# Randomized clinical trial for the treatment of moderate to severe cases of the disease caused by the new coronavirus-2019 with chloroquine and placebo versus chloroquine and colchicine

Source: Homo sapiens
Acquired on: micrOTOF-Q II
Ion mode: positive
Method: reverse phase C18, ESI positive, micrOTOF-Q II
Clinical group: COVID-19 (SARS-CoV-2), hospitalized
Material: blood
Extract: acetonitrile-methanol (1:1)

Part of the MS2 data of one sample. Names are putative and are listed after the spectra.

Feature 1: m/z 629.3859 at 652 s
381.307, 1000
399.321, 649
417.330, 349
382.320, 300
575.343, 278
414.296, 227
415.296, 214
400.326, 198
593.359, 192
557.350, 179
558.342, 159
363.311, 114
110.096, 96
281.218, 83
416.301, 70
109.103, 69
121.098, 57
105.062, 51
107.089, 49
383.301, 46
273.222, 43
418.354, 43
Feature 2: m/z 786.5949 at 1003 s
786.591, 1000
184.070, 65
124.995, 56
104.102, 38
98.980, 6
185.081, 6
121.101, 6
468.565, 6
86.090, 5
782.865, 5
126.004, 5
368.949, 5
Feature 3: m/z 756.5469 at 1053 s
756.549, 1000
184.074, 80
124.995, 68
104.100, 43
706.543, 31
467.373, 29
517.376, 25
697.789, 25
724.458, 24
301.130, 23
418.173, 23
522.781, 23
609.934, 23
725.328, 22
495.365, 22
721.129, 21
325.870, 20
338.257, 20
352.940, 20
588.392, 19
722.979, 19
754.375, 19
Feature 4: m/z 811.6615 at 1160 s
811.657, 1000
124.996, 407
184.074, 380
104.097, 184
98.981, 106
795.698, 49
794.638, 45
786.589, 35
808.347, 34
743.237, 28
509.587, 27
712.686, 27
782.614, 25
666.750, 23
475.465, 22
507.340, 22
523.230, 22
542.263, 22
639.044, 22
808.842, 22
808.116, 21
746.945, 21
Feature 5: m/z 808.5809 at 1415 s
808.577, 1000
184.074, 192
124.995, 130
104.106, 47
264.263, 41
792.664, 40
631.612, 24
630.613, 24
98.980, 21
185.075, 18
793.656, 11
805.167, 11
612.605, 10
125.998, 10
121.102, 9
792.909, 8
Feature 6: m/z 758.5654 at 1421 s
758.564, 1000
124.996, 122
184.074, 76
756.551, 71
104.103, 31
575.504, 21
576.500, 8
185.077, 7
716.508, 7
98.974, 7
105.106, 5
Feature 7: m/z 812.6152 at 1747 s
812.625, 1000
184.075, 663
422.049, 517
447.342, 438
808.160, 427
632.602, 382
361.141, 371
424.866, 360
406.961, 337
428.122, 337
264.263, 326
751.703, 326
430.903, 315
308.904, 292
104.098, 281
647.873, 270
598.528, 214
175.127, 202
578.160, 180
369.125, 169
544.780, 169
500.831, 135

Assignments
1 (629.3859): Not annotated.
2 (786.5949): [M+H]+ of PC 36:2, C44H84NO8P (rule-based lipid annotation). Only the total of carbons and double bonds is known.
Peaks:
- 121.101 = C9H13+
- 185.081 = C9H13O4+
- 786.591 = precursor
3 (756.5469): phosphatidylcholine; PC 34:3; C42H78NO8P; [M+H]+. Only the total of carbons and double bonds is known.
Peaks:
- 467.373 = C28H51O5+
- 706.543 = C38H77NO8P+ (loss of C4H2)
- 756.549 = precursor
4 (811.6615): sphingomyelin; SM 42:3;O2; C47H91N2O6P; [M+H]+. Only the total of carbons and double bonds is known.
Peaks:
- 794.638 = C47H89NO6P+ (loss of NH3)
- 811.657 = precursor
5 (808.5809): PC 38:5, C46H82NO8P, [M+H]+; phosphatidylcholine by its class-specific fragments.
Peaks:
- 104.106 = C5H14NO+
- 121.102 = C9H13+
- 612.605 = C42H78NO+
- 808.577 = precursor
6 (758.5654): Lipid: PC 34:2 (C42H80NO8P, [M+H]+).
Peaks:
- 575.504 = C37H67O4+
- 576.500 = C36H66NO4+
- 758.564 = precursor
7 (812.6152): Lipid: PC 38:3 (C46H86NO8P, [M+H]+). Sum composition; the individual chains are not resolved.
Peaks:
- 184.075 = C12H10NO+
